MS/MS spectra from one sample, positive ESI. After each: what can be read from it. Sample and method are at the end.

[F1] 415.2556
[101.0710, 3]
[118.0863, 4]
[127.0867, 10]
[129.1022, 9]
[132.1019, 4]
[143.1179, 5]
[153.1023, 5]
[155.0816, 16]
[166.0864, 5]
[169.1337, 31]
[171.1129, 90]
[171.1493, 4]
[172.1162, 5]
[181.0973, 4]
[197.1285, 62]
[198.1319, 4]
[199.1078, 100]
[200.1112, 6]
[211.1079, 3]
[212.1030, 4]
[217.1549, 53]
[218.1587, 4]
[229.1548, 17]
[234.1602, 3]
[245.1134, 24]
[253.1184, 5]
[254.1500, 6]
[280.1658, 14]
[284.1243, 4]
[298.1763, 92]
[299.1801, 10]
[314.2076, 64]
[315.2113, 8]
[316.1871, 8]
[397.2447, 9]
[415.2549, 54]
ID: Ion C19H35N4O6+, likely [M+H]+ of C19H34N4O6; structure open. Likely class: Polypeptides. RT = 1.8 min.
Peak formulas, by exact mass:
  127.0867 C6H11N2O+
  143.1179 C7H15N2O+
  153.1023 C8H13N2O+
  155.0816 C7H11N2O2+
  166.0864 C9H12NO2+
  169.1337 C9H17N2O+
  171.1129 C8H15N2O2+
  181.0973 C9H13N2O2+
  197.1285 C10H17N2O2+
  199.1078 C9H15N2O3+
  212.1030 C9H14N3O3+
  217.1549 C10H21N2O3+
  229.1548 C11H21N2O3+
  245.1134 C10H17N2O5+
  253.1184 C12H17N2O4+
  254.1500 C12H20N3O3+
  280.1658 C14H22N3O3+
  284.1243 C12H18N3O5+
  298.1763 C14H24N3O4+
  314.2076 C15H28N3O4+
  316.1871 C14H26N3O5+ (loss of C5H9NO)
  397.2447 C19H33N4O5+ (loss of H2O)
  415.2549 C19H35N4O6+ precursor
Chance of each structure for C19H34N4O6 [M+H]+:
  18% CC(C)C(NC(=O)C(NC(=O)C1CCCN1C(=O)C(N)C(C)O)C(C)C)C(=O)O (in silico)
  82% not listed

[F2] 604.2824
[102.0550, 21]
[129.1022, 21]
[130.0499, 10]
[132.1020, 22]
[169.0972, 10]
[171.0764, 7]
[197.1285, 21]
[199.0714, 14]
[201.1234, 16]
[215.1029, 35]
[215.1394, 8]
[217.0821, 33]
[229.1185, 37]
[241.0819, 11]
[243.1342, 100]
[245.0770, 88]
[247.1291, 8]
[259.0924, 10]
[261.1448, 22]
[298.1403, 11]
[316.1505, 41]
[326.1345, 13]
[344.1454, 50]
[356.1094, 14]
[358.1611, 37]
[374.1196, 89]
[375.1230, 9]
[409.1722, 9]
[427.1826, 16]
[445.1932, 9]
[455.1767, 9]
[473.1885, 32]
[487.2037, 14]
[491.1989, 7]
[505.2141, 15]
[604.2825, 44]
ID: Ion C25H42N5O12+, likely [M+H]+ of C25H41N5O12; structure open. Likely class: Carboxylic acids and derivatives. RT = 2.0 min.
Peak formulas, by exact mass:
  102.0550 C4H8NO2+
  130.0499 C5H8NO3+
  132.1020 C6H14NO2+
  169.0972 C8H13N2O2+
  171.0764 C7H11N2O3+
  197.1285 C10H17N2O2+
  199.0714 C8H11N2O4+
  201.1234 C9H17N2O3+
  215.1029 C9H15N2O4+
  215.1394 C10H19N2O3+
  217.0821 C8H13N2O5+
  229.1185 C10H17N2O4+
  241.0819 C10H13N2O5+
  243.1342 C11H19N2O4+
  245.0770 C9H13N2O6+
  247.1291 C10H19N2O5+
  259.0924 C10H15N2O6+
  261.1448 C11H21N2O5+
  298.1403 C13H20N3O5+
  316.1505 C13H22N3O6+
  326.1345 C14H20N3O6+
  344.1454 C14H22N3O7+
  356.1094 C14H18N3O8+
  358.1611 C15H24N3O7+
  374.1196 C14H20N3O9+
  445.1932 C18H29N4O9+
  455.1767 C19H27N4O9+
  473.1885 C19H29N4O10+
  487.2037 C20H31N4O10+
  491.1989 C19H31N4O11+
  505.2141 C20H33N4O11+ (loss of C5H9NO)
  604.2825 C25H42N5O12+ precursor

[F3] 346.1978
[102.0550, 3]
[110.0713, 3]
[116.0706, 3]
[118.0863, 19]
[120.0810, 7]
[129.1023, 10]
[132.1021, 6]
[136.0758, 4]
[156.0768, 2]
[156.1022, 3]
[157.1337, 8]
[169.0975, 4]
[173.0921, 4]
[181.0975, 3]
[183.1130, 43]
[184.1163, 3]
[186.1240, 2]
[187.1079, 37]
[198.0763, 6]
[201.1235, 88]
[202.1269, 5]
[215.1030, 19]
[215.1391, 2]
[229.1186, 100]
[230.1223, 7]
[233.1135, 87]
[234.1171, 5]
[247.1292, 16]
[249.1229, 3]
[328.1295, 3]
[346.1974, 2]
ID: Ion C15H28N3O6+, likely [M+H]+ of C15H27N3O6; structure open. RT = 2.0 min.
Peak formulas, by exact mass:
  118.0863 C5H12NO2+
  132.1021 C6H14NO2+
  157.1337 C8H17N2O+
  173.0921 C7H13N2O3+
  183.1130 C9H15N2O2+
  187.1079 C8H15N2O3+
  198.0763 C9H12NO4+
  201.1235 C9H17N2O3+
  215.1030 C9H15N2O4+
  229.1186 C10H17N2O4+
  233.1135 C9H17N2O5+
  247.1292 C10H19N2O5+ (loss of C5H9NO)
  346.1974 C15H28N3O6+ precursor

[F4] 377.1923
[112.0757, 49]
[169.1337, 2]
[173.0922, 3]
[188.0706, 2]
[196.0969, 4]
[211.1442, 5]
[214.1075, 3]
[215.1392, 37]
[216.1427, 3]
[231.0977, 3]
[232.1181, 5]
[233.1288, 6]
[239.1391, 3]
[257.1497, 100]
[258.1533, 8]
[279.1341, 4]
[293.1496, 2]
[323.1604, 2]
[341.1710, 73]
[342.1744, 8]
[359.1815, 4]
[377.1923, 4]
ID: Ion C16H29N2O8+, likely [M+H]+ of C16H28N2O8; structure open. RT = 1.8 min.
Peak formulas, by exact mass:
  112.0757 C6H10NO+
  211.1442 C11H19N2O2+
  215.1392 C10H19N2O3+
  232.1181 C10H18NO5+
  233.1288 C13H17N2O2+
  257.1497 C12H21N2O4+
  341.1710 C16H25N2O6+ (loss of 2 H2O)
  359.1815 C16H27N2O7+ (loss of H2O)
  377.1923 C16H29N2O8+ precursor

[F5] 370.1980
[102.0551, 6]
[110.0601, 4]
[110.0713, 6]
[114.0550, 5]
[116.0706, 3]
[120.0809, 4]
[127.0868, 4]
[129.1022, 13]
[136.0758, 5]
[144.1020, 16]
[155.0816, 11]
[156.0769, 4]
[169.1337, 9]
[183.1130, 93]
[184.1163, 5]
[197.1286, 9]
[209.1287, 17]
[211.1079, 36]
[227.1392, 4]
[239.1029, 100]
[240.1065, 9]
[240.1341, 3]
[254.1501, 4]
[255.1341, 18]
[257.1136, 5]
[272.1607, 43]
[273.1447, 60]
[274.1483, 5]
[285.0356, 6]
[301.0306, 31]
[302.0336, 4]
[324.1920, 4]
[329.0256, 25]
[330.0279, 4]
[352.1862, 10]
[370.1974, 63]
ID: Ion C17H28N3O6+, likely [M+H]+ of C17H27N3O6; structure open. RT = 1.8 min.
Peak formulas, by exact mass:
  102.0551 C4H8NO2+
  110.0713 C5H8N3+
  114.0550 C5H8NO2+
  136.0758 C8H10NO+
  144.1020 C7H14NO2+
  155.0816 C7H11N2O2+
  169.1337 C9H17N2O+
  183.1130 C9H15N2O2+
  197.1286 C10H17N2O2+
  209.1287 C11H17N2O2+
  211.1079 C10H15N2O3+
  227.1392 C11H19N2O3+
  239.1029 C11H15N2O4+
  255.1341 C12H19N2O4+
  257.1136 C11H17N2O5+
  272.1607 C12H22N3O4+ (loss of C5H6O2)
  273.1447 C12H21N2O5+ (loss of C5H7NO)
  352.1862 C17H26N3O5+ (loss of H2O)
  370.1974 C17H28N3O6+ precursor

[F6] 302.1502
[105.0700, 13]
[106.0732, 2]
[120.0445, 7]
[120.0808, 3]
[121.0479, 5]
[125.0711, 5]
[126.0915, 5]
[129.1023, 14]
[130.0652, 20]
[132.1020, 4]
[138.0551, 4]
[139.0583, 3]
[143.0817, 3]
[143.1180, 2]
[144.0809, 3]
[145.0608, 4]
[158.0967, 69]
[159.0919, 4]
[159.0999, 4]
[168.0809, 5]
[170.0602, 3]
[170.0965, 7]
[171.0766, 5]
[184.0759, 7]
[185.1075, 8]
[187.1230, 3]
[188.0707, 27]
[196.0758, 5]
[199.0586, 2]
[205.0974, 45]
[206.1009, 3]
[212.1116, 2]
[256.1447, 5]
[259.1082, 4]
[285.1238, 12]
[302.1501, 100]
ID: Ion C16H20N3O3+, likely [M+H]+ of C16H19N3O3; structure open. RT = 1.9 min.
Peak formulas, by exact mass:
  105.0700 C8H9+
  120.0445 C7H6NO+
  125.0711 C6H9N2O+
  126.0915 C7H12NO+
  130.0652 C9H8N+
  132.1020 C6H14NO2+
  138.0551 C7H8NO2+
  144.0809 C10H10N+
  145.0608 C5H9N2O3+
  158.0967 C11H12N+
  159.0919 C10H11N2+
  168.0809 C12H10N+
  170.0602 C11H8NO+
  170.0965 C12H12N+
  171.0766 C7H11N2O3+
  184.0759 C12H10NO+
  185.1075 C12H13N2+
  187.1230 C12H15N2+
  188.0707 C11H10NO2+
  196.0758 C13H10NO+
  205.0974 C11H13N2O2+ (loss of C5H7NO)
  256.1447 C15H18N3O+ (loss of CH2O2)
  259.1082 C14H15N2O3+ (loss of C2H5N)
  285.1238 C16H17N2O3+ (loss of NH3)
  302.1501 C16H20N3O3+ precursor
Chance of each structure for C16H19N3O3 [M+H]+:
  7% CC(NC(=O)C1Cc2c([nH]c3ccccc23)C(C)N1)C(=O)O (in silico)
  6% prolyltryptophan, O=C(O)C(Cc1c[nH]c2ccccc12)NC(=O)C1CCCN1
  87% not listed

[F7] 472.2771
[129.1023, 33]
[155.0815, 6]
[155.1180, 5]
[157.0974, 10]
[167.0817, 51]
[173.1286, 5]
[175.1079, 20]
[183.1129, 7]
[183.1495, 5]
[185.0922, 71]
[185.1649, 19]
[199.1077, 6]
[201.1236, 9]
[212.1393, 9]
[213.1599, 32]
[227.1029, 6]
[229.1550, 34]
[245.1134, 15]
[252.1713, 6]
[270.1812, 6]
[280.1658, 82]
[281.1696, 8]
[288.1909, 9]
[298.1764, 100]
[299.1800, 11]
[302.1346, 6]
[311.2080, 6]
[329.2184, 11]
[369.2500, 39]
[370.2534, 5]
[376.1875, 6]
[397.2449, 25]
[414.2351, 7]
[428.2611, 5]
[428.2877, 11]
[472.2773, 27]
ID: Ion C21H38N5O7+, likely [M+H]+ of C21H37N5O7; structure open. RT = 1.7 min.
Peak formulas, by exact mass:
  155.0815 C7H11N2O2+
  155.1180 C8H15N2O+
  157.0974 C7H13N2O2+
  167.0817 C8H11N2O2+
  173.1286 C8H17N2O2+
  175.1079 C7H15N2O3+
  183.1129 C9H15N2O2+
  183.1495 C10H19N2O+
  185.0922 C8H13N2O3+
  185.1649 C10H21N2O+
  199.1077 C9H15N2O3+
  201.1236 C9H17N2O3+
  212.1393 C10H18N3O2+
  213.1599 C11H21N2O2+
  227.1029 C10H15N2O4+
  229.1550 C11H21N2O3+
  245.1134 C10H17N2O5+
  252.1713 C13H22N3O2+
  270.1812 C13H24N3O3+
  280.1658 C14H22N3O3+
  288.1909 C13H26N3O4+
  298.1764 C14H24N3O4+
  302.1346 C12H20N3O6+
  329.2184 C15H29N4O4+
  369.2500 C18H33N4O4+
  376.1875 C19H26N3O5+ (loss of C2H12N2O2)
  397.2449 C19H33N4O5+ (loss of C2H5NO2)
  414.2351 C18H32N5O6+ (loss of C3H6O)
  428.2877 C20H38N5O5+ (loss of CO2)
  472.2773 C21H38N5O7+ precursor

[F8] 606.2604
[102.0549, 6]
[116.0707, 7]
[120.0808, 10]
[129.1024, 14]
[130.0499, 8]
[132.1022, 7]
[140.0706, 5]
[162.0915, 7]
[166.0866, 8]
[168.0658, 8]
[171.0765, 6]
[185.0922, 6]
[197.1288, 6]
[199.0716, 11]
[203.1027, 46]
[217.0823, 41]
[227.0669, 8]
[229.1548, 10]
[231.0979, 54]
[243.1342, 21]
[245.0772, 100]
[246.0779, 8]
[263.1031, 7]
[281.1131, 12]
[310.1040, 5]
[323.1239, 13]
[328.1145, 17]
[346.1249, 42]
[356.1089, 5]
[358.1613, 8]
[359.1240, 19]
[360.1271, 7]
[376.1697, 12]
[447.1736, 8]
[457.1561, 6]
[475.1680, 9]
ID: Ion C24H40N5O13+, likely [M+H]+ of C24H39N5O13; structure open. RT = 1.8 min.
Peak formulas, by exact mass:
  102.0549 C4H8NO2+
  116.0707 C5H10NO2+
  130.0499 C5H8NO3+
  132.1022 C6H14NO2+
  140.0706 C7H10NO2+
  162.0915 C10H12NO+
  166.0866 C9H12NO2+
  168.0658 C8H10NO3+
  171.0765 C7H11N2O3+
  185.0922 C8H13N2O3+
  197.1288 C10H17N2O2+
  199.0716 C8H11N2O4+
  203.1027 C8H15N2O4+
  217.0823 C8H13N2O5+
  227.0669 C9H11N2O5+
  229.1548 C11H21N2O3+
  231.0979 C9H15N2O5+
  243.1342 C11H19N2O4+
  245.0772 C9H13N2O6+
  263.1031 C13H15N2O4+
  281.1131 C13H17N2O5+
  310.1040 C13H16N3O6+
  323.1239 C15H19N2O6+
  328.1145 C13H18N3O7+
  346.1249 C13H20N3O8+
  356.1089 C14H18N3O8+
  358.1613 C15H24N3O7+
  447.1736 C17H27N4O10+
  457.1561 C18H25N4O10+
  475.1680 C18H27N4O11+

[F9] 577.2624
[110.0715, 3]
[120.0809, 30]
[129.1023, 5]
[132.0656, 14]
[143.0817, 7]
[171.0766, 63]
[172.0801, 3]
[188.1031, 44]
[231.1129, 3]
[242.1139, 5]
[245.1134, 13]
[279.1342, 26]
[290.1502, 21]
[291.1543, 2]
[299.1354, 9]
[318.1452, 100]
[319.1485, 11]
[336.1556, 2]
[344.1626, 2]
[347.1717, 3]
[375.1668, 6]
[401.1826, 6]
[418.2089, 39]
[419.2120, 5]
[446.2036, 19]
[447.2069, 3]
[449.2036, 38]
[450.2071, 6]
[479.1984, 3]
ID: Ion C26H37N6O9+, likely [M+H]+ of C26H36N6O9; structure open. RT = 1.9 min.
Peak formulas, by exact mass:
  132.0656 C5H10NO3+
  143.0817 C6H11N2O2+
  171.0766 C7H11N2O3+
  188.1031 C7H14N3O3+
  242.1139 C10H16N3O4+
  245.1134 C10H17N2O5+
  279.1342 C14H19N2O4+
  290.1502 C15H20N3O3+
  299.1354 C12H19N4O5+
  318.1452 C16H20N3O4+
  446.2036 C21H28N5O6+
  449.2036 C21H29N4O7+

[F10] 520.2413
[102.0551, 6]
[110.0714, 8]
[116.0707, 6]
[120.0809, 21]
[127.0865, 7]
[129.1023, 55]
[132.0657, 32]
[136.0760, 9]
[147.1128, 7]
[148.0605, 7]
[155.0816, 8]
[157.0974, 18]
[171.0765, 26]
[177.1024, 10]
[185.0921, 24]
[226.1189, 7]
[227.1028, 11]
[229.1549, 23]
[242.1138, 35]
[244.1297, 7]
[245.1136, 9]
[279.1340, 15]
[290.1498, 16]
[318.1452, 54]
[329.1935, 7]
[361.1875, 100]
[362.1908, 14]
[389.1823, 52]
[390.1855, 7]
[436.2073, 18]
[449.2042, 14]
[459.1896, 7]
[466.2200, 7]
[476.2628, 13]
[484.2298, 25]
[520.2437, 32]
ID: Ion C24H34N5O8+, likely [M+H]+ of C24H33N5O8; structure open. RT = 1.8 min.
Peak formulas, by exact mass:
  102.0551 C4H8NO2+
  110.0714 C5H8N3+
  116.0707 C5H10NO2+
  127.0865 C6H11N2O+
  132.0657 C5H10NO3+
  136.0760 C8H10NO+
  147.1128 C6H15N2O2+
  148.0605 C5H10NO4+
  155.0816 C7H11N2O2+
  157.0974 C7H13N2O2+
  171.0765 C7H11N2O3+
  177.1024 C10H13N2O+
  185.0921 C8H13N2O3+
  226.1189 C10H16N3O3+
  227.1028 C10H15N2O4+
  229.1549 C11H21N2O3+
  242.1138 C10H16N3O4+
  244.1297 C10H18N3O4+
  245.1136 C10H17N2O5+
  279.1340 C14H19N2O4+
  290.1498 C15H20N3O3+
  318.1452 C16H20N3O4+
  389.1823 C19H25N4O5+
  436.2073 C21H30N3O7+ (loss of C3H4N2O)
  449.2042 C21H29N4O7+ (loss of C3H5NO)
  466.2200 C22H32N3O8+ (loss of C2H2N2)
  520.2437 C24H34N5O8+ precursor
Chance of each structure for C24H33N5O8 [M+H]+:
  17% CC(N)C(=O)N1CC(O)CC1C(=O)NCC(=O)NC(Cc1ccccc1)C(=O)N1CC(O)CC1C(=O)O (in silico)
  83% not listed

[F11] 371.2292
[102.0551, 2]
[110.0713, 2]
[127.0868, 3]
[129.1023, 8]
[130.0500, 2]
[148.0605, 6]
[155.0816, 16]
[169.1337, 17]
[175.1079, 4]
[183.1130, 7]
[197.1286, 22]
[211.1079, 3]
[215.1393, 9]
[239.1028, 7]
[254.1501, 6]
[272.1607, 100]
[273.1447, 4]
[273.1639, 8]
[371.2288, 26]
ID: The ion is C17H31N4O5+. Likely class: Polypeptides. Possibly formed in the source. RT = 1.8 min.
Peak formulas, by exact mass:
  148.0605 C5H10NO4+
  155.0816 C7H11N2O2+
  169.1337 C9H17N2O+
  175.1079 C7H15N2O3+
  183.1130 C9H15N2O2+
  197.1286 C10H17N2O2+
  215.1393 C10H19N2O3+
  239.1028 C11H15N2O4+
  254.1501 C12H20N3O3+
  272.1607 C12H22N3O4+ (loss of C5H9NO)
  371.2288 C17H31N4O5+ precursor

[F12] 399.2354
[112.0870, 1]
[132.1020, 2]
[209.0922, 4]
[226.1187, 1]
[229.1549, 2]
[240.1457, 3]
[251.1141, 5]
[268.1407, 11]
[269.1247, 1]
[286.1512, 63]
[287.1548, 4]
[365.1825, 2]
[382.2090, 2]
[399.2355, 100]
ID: Ion C17H31N6O5+, likely [M+H]+ of C17H30N6O5; structure open. RT = 1.8 min.
Peak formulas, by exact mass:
  209.0922 C10H13N2O3+
  240.1457 C10H18N5O2+
  251.1141 C11H15N4O3+
  268.1407 C11H18N5O3+
  286.1512 C11H20N5O4+
  399.2355 C17H31N6O5+ precursor

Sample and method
Sample origin: Bacillus sp. OK838
Mass spectrometer: Q Exactive
Extract: methanol-water (1:1)
Strain: Bacillus sp. OK838
Method: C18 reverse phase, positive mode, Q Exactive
Material: culture supernatant
Medium: R2A
Dataset: Populus trees 153 microbial isolates
